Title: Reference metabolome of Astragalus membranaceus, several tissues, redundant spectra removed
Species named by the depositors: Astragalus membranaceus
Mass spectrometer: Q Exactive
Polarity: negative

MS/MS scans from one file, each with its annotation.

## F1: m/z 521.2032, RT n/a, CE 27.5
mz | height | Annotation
59.0138 | 1000 | C2H3O2-
71.0137 | 476 | C3H3O2-
89.0244 | 675 | C3H5O3-
101.0244 | 298 | C4H5O3-
113.0243 | 289 | C5H5O3-
119.0349 | 233 | C4H7O4-
179.0564 | 241 | C6H11O6-
299.0568 | 243 | C16H11O6-
341.1390 | 181 | C20H21O5-
521.2054 | 386 | C26H33O11- (precursor)
Ion C26H33O11-, likely [M-H]- of C26H34O11; structure open. Estimated probability 0.99.

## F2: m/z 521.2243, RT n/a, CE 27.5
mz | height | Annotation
57.0345 | 911 | C3H5O-
59.0138 | 686 | C2H3O2-
99.0452 | 1000 | C5H7O2-
101.0243 | 182 | C4H5O3-
125.0245 | 316 | C6H5O3-
143.0352 | 43 | C6H7O4-
477.2365 | 98 | C22H37O11- loss of CO2
Composition C23H37O13-; not identified further. Estimated probability 0.95.

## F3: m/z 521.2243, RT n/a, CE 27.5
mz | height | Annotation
57.0345 | 1000 | C3H5O-
59.0138 | 725 | C2H3O2-
99.0451 | 840 | C5H7O2-
101.0244 | 195 | C4H5O3-
125.0242 | 332 | C6H5O3-
Composition C23H37O13-; not identified further. Estimated probability 0.95.

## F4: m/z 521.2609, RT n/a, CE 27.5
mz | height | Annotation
57.0345 | 811 | C3H5O-
59.0138 | 845 | C2H3O2-
61.9883 | 91 | 
87.0451 | 568 | C4H7O2-
99.0451 | 1000 | C5H7O2-
101.0245 | 188 | C4H5O3-
125.0243 | 448 | C6H5O3-
377.2183 | 83 | C18H33O8-
419.2286 | 116 | C20H35O9-
521.2547 | 255 | 
Level 4: C24H41O12-.

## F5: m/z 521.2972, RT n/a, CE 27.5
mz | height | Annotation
57.0345 | 889 | C3H5O-
59.0138 | 672 | C2H3O2-
71.0138 | 61 | C3H3O2-
85.0295 | 58 | C4H5O2-
99.0451 | 1000 | C5H7O2-
101.0244 | 224 | C4H5O3-
125.0243 | 423 | C6H5O3-
377.2544 | 120 | C19H37O7-
419.2656 | 212 | C21H39O8-
521.2985 | 310 | C25H45O11- (precursor)
Composition C25H45O11-; not identified further. Estimated probability 0.99.

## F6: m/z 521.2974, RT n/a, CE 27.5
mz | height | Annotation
57.0345 | 941 | C3H5O-
59.0138 | 875 | C2H3O2-
71.0138 | 79 | C3H3O2-
99.0451 | 1000 | C5H7O2-
101.0244 | 251 | C4H5O3-
125.0244 | 401 | C6H5O3-
152.9957 | 78 | 
293.2122 | 155 | C18H29O3-
377.2551 | 104 | C19H37O7-
419.2649 | 136 | C21H39O8-
Ion C25H45O11-, likely [M-H]- of C25H46O11; structure open. Estimated probability 0.99.

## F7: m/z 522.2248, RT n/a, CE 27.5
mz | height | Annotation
111.0815 | 109 | C7H11O-
131.0375 | 71 | C8H5NO-•
132.0454 | 181 | C8H6NO-
147.0452 | 122 | C9H7O2-
164.0717 | 536 | C9H10NO2-
175.0876 | 84 | C10H11N2O-
197.1295 | 70 | C10H17N2O2-
219.0773 | 87 | C11H11N2O3-
258.1504 | 93 | C16H20NO2-
522.2252 | 1000 | C28H32N3O7- (precursor)
Composition C28H32N3O7-; not identified further. Likely class: Carboxylic acids and derivatives. Estimated probability 0.99.

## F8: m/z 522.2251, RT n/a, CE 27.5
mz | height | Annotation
111.0816 | 77 | C7H11O-
132.0453 | 162 | C8H6NO-
147.0452 | 93 | C9H7O2-
157.0772 | 99 | C10H9N2-
158.0613 | 81 | C10H8NO-
164.0718 | 463 | C9H10NO2-
197.1297 | 77 | C10H17N2O2-
219.0778 | 103 | C11H11N2O3-
258.1494 | 75 | 
522.2252 | 1000 | C28H32N3O7- (precursor)
Ion C28H32N3O7-, likely [M-H]- of C28H33N3O7; structure open. Likely class: Carboxylic acids and derivatives. Estimated probability 0.98.

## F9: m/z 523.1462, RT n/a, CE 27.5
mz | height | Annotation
109.0294 | 93 | C6H5O2-
123.0450 | 81 | C7H7O2-
149.0243 | 43 | C8H5O3-
150.0323 | 146 | C8H6O3-•
151.0401 | 1000 | C8H7O3-
165.0553 | 65 | C9H9O3-
167.0349 | 46 | C8H7O4-
257.0821 | 164 | C15H13O4-
275.0928 | 117 | C15H15O5-
479.1565 | 568 | C23H27O11- loss of CO2
Ion C24H27O13-, likely [M-H]- of C24H28O13; structure open. Estimated probability 0.99.

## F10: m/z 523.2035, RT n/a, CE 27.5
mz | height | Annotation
59.0138 | 208 | C2H3O2-
71.0137 | 89 | C3H3O2-
73.0295 | 70 | C3H5O2-
75.0087 | 99 | C2H3O3-
89.0243 | 104 | C3H5O3-
99.0087 | 101 | C4H3O3-
101.0242 | 71 | C4H5O3-
143.1078 | 1000 | C8H15O2-
185.1187 | 69 | C10H17O3-
301.1084 | 100 | 
Composition C22H35O14-; not identified further. Estimated probability 0.98.

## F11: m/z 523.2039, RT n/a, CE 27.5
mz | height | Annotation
57.0345 | 1000 | C3H5O-
59.0138 | 829 | C2H3O2-
71.0137 | 46 | C3H3O2-
99.0452 | 826 | C5H7O2-
101.0245 | 306 | C4H5O3-
125.0244 | 316 | C6H5O3-
235.1201 | 231 | 
379.1606 | 634 | C16H27O10-
421.1715 | 126 | C18H29O11-
523.2046 | 979 | C22H35O14- (precursor)
Ion C22H35O14-, likely [M-H]- of C22H36O14; structure open. Estimated probability 0.99.

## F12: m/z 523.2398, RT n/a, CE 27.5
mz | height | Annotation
59.0139 | 168 | C2H3O2-
71.0138 | 236 | C3H3O2-
73.0294 | 141 | C3H5O2-
99.0088 | 162 | C4H3O3-
101.0245 | 286 | C4H5O3-
113.0244 | 164 | C5H5O3-
161.0455 | 277 | C6H9O5-
331.1763 | 172 | C16H27O7-
463.2191 | 1000 | C21H35O11- loss of C2H4O2
479.2139 | 117 | C21H35O12- loss of C2H4O
Composition C23H39O13-; not identified further. Estimated probability 1.00.

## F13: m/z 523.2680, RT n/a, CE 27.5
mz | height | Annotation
78.9590 | 54 | O3P-
152.9961 | 135 | C3H6O5P-
171.0066 | 27 | 
195.1391 | 410 | C12H19O2-
277.2172 | 353 | C18H29O2-
295.1945 | 27 | 
295.2280 | 838 | C18H31O3-
523.2678 | 1000 | C24H44O10P- (precursor)
Ion C24H44O10P-, likely [M-H]- of C24H45O10P; structure open. Estimated probability 0.98.

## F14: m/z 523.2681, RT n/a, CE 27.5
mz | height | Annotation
59.0138 | 67 | C2H3O2-
61.9883 | 40 | 
78.9589 | 84 | O3P-
152.9958 | 321 | C3H6O5P-
171.0064 | 37 | C3H8O6P-
195.1390 | 289 | C12H19O2-
227.0322 | 39 | C6H12O7P-
277.2176 | 252 | C18H29O2-
295.2280 | 654 | C18H31O3-
523.2682 | 1000 | C24H44O10P- (precursor)
Ion C24H44O10P-, likely [M-H]- of C24H45O10P; structure open. Likely class: Glycerophospholipids. Estimated probability 0.98.

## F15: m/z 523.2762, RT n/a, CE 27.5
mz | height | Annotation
59.0138 | 157 | C2H3O2-
71.0138 | 104 | C3H3O2-
85.0295 | 44 | C4H5O2-
89.0242 | 42 | C3H5O3-
101.0245 | 82 | C4H5O3-
113.0242 | 63 | C5H5O3-
229.1808 | 449 | C13H25O3-
373.2242 | 87 | C19H33O7-
391.2341 | 1000 | C19H35O8-
523.2795 | 703 | C24H43O12- (precursor)
Composition C24H43O12-; not identified further. Likely class: Fatty Acyls. Estimated probability 0.99.

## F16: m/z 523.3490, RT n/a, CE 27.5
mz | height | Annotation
59.0139 | 164 | C2H3O2-
71.0138 | 160 | C3H3O2-
73.0294 | 115 | C3H5O2-
83.0137 | 46 | C4H3O2-
85.0295 | 111 | C4H5O2-
101.0244 | 233 | C4H5O3-
113.0244 | 94 | C5H5O3-
229.1808 | 38 | C13H25O3-
361.2960 | 66 | C20H41O5-
523.3494 | 1000 | C26H51O10- (precursor)
Ion C26H51O10-, likely [M-H]- of C26H52O10; structure open. Estimated probability 0.96.

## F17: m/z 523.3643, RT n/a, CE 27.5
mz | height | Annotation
97.0659 | 56 | C6H9O-
125.0971 | 1000 | C8H13O-
169.0883 | 48 | C9H13O3-
187.0977 | 475 | C9H15O4-
243.1240 | 45 | C12H19O5-
261.1347 | 106 | C12H21O6-
279.2327 | 660 | C18H31O2-
523.3654 | 678 | C30H51O7- (precursor)
Composition C30H51O7-; not identified further. Estimated probability 0.99.

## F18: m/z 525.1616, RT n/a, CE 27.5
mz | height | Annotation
57.0345 | 928 | C3H5O-
59.0138 | 943 | C2H3O2-
99.0451 | 1000 | C5H7O2-
101.0244 | 155 | C4H5O3-
125.0245 | 535 | C6H5O3-
Composition C24H29O13-; not identified further. Estimated probability 0.98.

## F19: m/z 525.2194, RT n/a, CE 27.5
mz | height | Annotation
57.0345 | 381 | C3H5O-
59.0138 | 482 | C2H3O2-
71.0138 | 264 | C3H3O2-
99.0450 | 200 | C5H7O2-
101.0243 | 419 | C4H5O3-
113.0244 | 217 | C5H5O3-
161.0456 | 202 | C6H9O5-
249.1344 | 552 | C11H21O6-
381.1768 | 867 | C16H29O10-
525.2180 | 1000 | C22H37O14- (precursor)
Ion C22H37O14-, likely [M-H]- of C22H38O14; structure open. Estimated probability 0.94.

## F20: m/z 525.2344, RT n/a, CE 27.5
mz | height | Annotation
59.0138 | 102 | C2H3O2-
117.0349 | 35 | C8H5O-
133.0293 | 49 | C8H5O2-
134.0374 | 747 | C8H6O2-•
149.0609 | 98 | C9H9O2-
160.0166 | 235 | 
175.0400 | 442 | C10H7O3-
193.0508 | 546 | C10H9O4-
483.2234 | 25 | 
525.2347 | 1000 | C26H37O11- (precursor)
Ion C26H37O11-, likely [M-H]- of C26H38O11; structure open. Estimated probability 0.99.

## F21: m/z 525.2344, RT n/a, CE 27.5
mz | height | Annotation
59.0138 | 102 | C2H3O2-
117.0349 | 35 | C8H5O-
133.0293 | 49 | C8H5O2-
134.0374 | 747 | C8H6O2-•
149.0609 | 98 | C9H9O2-
160.0166 | 235 | 
175.0400 | 442 | C10H7O3-
193.0508 | 546 | C10H9O4-
483.2234 | 25 | 
525.2347 | 1000 | C26H37O11- (precursor)
Ion C26H37O11-, likely [M-H]- of C26H38O11; structure open. Estimated probability 0.99.

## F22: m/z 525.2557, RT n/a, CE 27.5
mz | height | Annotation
55.0188 | 62 | C3H3O-
59.0138 | 117 | C2H3O2-
71.0138 | 117 | C3H3O2-
75.0086 | 72 | C2H3O3-
85.0295 | 71 | C4H5O2-
101.0244 | 125 | C4H5O3-
215.1653 | 373 | C12H23O3-
359.2088 | 84 | C18H31O7-
377.2184 | 1000 | C18H33O8-
525.2539 | 926 | C23H41O13- (precursor)
Tentative composition C23H41O13-. Estimated probability 0.81.

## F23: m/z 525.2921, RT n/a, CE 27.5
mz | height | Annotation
59.0138 | 389 | C2H3O2-
71.0137 | 214 | C3H3O2-
73.0294 | 98 | C3H5O2-
85.0295 | 82 | C4H5O2-
89.0243 | 126 | C3H5O3-
101.0244 | 282 | C4H5O3-
113.0244 | 138 | C5H5O3-
131.0350 | 74 | C5H7O4-
333.2281 | 64 | C17H33O6-
465.2707 | 1000 | C22H41O10- loss of C2H4O2
Composition C24H45O12-; not identified further. Estimated probability 1.00.

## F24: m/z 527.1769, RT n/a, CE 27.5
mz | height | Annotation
57.0345 | 968 | C3H5O-
59.0138 | 1000 | C2H3O2-
99.0452 | 974 | C5H7O2-
101.0245 | 234 | C4H5O3-
101.0608 | 656 | C5H9O2-
125.0243 | 357 | C6H5O3-
134.0374 | 136 | C8H6O2-•
175.0398 | 131 | C10H7O3-
351.1299 | 378 | C14H23O10-
527.1752 | 767 | C24H31O13- (precursor)
Composition C24H31O13-; not identified further. Estimated probability 1.00.

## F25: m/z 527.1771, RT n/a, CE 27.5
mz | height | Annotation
57.0345 | 812 | C3H5O-
59.0138 | 1000 | C2H3O2-
99.0451 | 884 | C5H7O2-
101.0244 | 203 | C4H5O3-
101.0608 | 298 | C5H9O2-
103.0037 | 529 | C3H3O4-
113.0244 | 95 | C5H5O3-
125.0243 | 354 | C6H5O3-
351.1291 | 119 | C14H23O10-
527.1778 | 451 | C24H31O13- (precursor)
Composition C24H31O13-; not identified further. Estimated probability 1.00.

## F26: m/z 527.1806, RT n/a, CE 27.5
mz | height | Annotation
80.9651 | 272 | HO3S-
94.9807 | 97 | CH3O3S-
148.9914 | 47 | C4H5O4S-
152.9863 | 87 | C3H5O5S-
164.9860 | 125 | C4H5O5S-
183.1387 | 50 | C11H19O2-
206.9971 | 56 | C6H7O6S-
225.0077 | 317 | C6H9O7S-
299.0446 | 50 | C9H15O9S-
527.1810 | 1000 | C21H35O13S- (precursor)
Composition C21H35O13S-; not identified further. Estimated probability 0.98.

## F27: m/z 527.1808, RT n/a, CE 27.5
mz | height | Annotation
71.0138 | 48 | C3H3O2-
80.9652 | 353 | HO3S-
94.9808 | 108 | CH3O3S-
134.9758 | 47 | C3H3O4S-
148.9915 | 53 | C4H5O4S-
152.9864 | 63 | C3H5O5S-
164.9862 | 160 | C4H5O5S-
183.1392 | 79 | C11H19O2-
225.0076 | 330 | C6H9O7S-
527.1808 | 1000 | C21H35O13S- (precursor)
Ion C21H35O13S-, likely [M-H]- of C21H36O13S; structure open. Estimated probability 0.98.

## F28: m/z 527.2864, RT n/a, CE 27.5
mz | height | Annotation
59.0138 | 113 | C2H3O2-
71.0137 | 102 | C3H3O2-
75.0086 | 100 | C2H3O3-
85.0294 | 124 | C4H5O2-
87.0088 | 44 | C3H3O3-
89.0247 | 47 | C3H5O3-
99.0088 | 58 | C4H3O3-
113.0244 | 145 | C5H5O3-
277.2173 | 441 | C18H29O2-
527.2866 | 1000 | C27H43O10- (precursor)
Composition C27H43O10-; not identified further. Estimated probability 0.99.

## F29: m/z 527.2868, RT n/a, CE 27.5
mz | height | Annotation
59.0138 | 141 | C2H3O2-
71.0138 | 100 | C3H3O2-
75.0086 | 137 | C2H3O3-
85.0295 | 132 | C4H5O2-
87.0088 | 40 | C3H3O3-
99.0088 | 79 | C4H3O3-
113.0244 | 137 | C5H5O3-
249.0626 | 60 | C9H13O8-
277.2174 | 639 | C18H29O2-
527.2867 | 1000 | C27H43O10- (precursor)
Ion C27H43O10-, likely [M-H]- of C27H44O10; structure open. Estimated probability 0.99.
Structure candidates for C27H44O10 [M-H]-, most likely first: CCC=CCC=CCC=CCCCCCCCC(=O)OCC(O)COC1OC(C(=O)O)C(O)C(O)C1O (in silico), p=0.15 | CCC=CCC=CCC=CCCCCCCCC(=O)OCC(CO)OC1OC(C(=O)O)C(O)C(O)C1O (in silico), p=0.03 | something else, p=0.82

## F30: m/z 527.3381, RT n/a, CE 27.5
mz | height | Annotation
59.0138 | 1000 | C2H3O2-
381.2437 | 59 | C25H33O3-
467.3167 | 393 | C30H43O4- loss of C2H4O2
Composition C32H47O6-; not identified further. Estimated probability 0.98.

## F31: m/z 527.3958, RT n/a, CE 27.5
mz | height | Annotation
97.0658 | 75 | C6H9O-
125.0972 | 1000 | C8H13O-
187.0977 | 429 | C9H15O4-
243.1235 | 90 | C12H19O5-
261.1340 | 79 | C12H21O6-
283.2642 | 773 | C18H35O2-
527.3962 | 655 | C30H55O7- (precursor)
Composition C30H55O7-; not identified further. Estimated probability 1.00.

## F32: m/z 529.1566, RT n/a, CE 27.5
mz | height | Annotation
57.0345 | 1000 | C3H5O-
59.0138 | 597 | C2H3O2-
71.0138 | 225 | C3H3O2-
99.0452 | 883 | C5H7O2-
101.0243 | 325 | C4H5O3-
125.0244 | 616 | C6H5O3-
323.1134 | 314 | C16H19O7-
341.1241 | 246 | C16H21O8-
383.1370 | 265 | 
485.1664 | 226 | C22H29O12- loss of CO2
Ion C23H29O14-, likely [M-H]- of C23H30O14; structure open. Estimated probability 0.95.

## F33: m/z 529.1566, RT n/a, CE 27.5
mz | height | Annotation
57.0345 | 1000 | C3H5O-
59.0138 | 597 | C2H3O2-
71.0138 | 225 | C3H3O2-
99.0452 | 883 | C5H7O2-
101.0243 | 325 | C4H5O3-
125.0244 | 616 | C6H5O3-
323.1134 | 314 | C16H19O7-
341.1241 | 246 | C16H21O8-
383.1370 | 265 | 
485.1664 | 226 | C22H29O12- loss of CO2
Ion C23H29O14-, likely [M-H]- of C23H30O14; structure open. Estimated probability 0.95.

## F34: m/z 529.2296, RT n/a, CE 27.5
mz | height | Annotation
57.0345 | 459 | C3H5O-
59.0138 | 380 | C2H3O2-
71.0138 | 146 | C3H3O2-
99.0451 | 487 | C5H7O2-
101.0242 | 239 | C4H5O3-
125.0242 | 266 | C6H5O3-
152.0841 | 166 | C9H12O2-•
153.0921 | 537 | C9H13O2-
205.1232 | 211 | C13H17O2-
529.2303 | 1000 | C25H37O12- (precursor)
Composition C25H37O12-; not identified further. Estimated probability 1.00.

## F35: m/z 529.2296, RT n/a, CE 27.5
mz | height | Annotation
57.0345 | 570 | C3H5O-
59.0138 | 724 | C2H3O2-
99.0451 | 1000 | C5H7O2-
125.0244 | 571 | C6H5O3-
152.0845 | 259 | C9H12O2-•
153.0922 | 364 | C9H13O2-
385.1870 | 357 | C19H29O8-
427.1978 | 455 | C21H31O9-
485.2397 | 233 | C24H37O10- loss of CO2
529.2302 | 849 | C25H37O12- (precursor)
Composition C25H37O12-; not identified further. Estimated probability 1.00.

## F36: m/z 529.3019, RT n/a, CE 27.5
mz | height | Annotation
59.0138 | 117 | C2H3O2-
71.0138 | 80 | C3H3O2-
75.0086 | 109 | C2H3O3-
85.0295 | 118 | C4H5O2-
87.0086 | 41 | C3H3O3-
99.0086 | 88 | C4H3O3-
113.0244 | 151 | C5H5O3-
249.0621 | 88 | C9H13O8-
279.2330 | 876 | C18H31O2-
529.3022 | 1000 | C27H45O10- (precursor)
Composition C27H45O10-; not identified further. Estimated probability 1.00.

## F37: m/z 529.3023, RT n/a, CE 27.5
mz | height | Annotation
59.0138 | 95 | C2H3O2-
71.0138 | 103 | C3H3O2-
75.0087 | 99 | C2H3O3-
85.0294 | 131 | C4H5O2-
87.0088 | 47 | C3H3O3-
89.0245 | 49 | C3H5O3-
99.0086 | 72 | C4H3O3-
113.0244 | 206 | C5H5O3-
279.2331 | 608 | C18H31O2-
529.3023 | 1000 | C27H45O10- (precursor)
Composition C27H45O10-; not identified further. Estimated probability 1.00.

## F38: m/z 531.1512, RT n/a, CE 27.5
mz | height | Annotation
134.0374 | 617 | C8H6O2-•
149.0607 | 357 | C9H9O2-
160.0164 | 194 | 
161.0244 | 381 | C9H5O3-
175.0400 | 591 | C10H7O3-
178.0272 | 641 | C9H6O4-•
193.0507 | 887 | C10H9O4-
323.0776 | 268 | C15H15O8-
337.0938 | 269 | C16H17O8-
531.1519 | 1000 | C26H27O12- (precursor)
Composition C26H27O12-; not identified further. Estimated probability 0.98.
